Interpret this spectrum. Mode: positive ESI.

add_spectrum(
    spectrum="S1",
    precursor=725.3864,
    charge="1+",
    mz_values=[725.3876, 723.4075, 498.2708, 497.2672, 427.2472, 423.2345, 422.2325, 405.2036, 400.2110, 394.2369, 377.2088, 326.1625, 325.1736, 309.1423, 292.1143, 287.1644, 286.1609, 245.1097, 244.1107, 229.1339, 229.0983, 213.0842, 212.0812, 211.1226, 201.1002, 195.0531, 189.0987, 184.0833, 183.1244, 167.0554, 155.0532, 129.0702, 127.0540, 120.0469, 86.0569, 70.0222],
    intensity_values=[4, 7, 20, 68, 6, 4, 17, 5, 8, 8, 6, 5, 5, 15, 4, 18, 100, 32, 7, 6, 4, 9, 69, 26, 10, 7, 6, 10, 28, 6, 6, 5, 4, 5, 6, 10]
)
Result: Level 4: C40H50FN8O2P | [M+H]+. Eluted at 2.9 min.
Peaks: 725.3876 C40H51FN8O2P+ (precursor); 325.1736 C18H27FO2P+; 309.1423 C17H23FO2P+

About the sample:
Source: Paenibacillus
Acquired on: impact HD
Study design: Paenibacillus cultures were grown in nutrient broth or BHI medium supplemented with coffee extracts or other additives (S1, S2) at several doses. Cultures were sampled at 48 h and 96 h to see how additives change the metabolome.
This injection: medium: Nutrient Broth; time: 96 h; treatment: coffee extract; material: bacterial culture extract
Project: Paenibacillus spp with coffee extracts Pilot 1
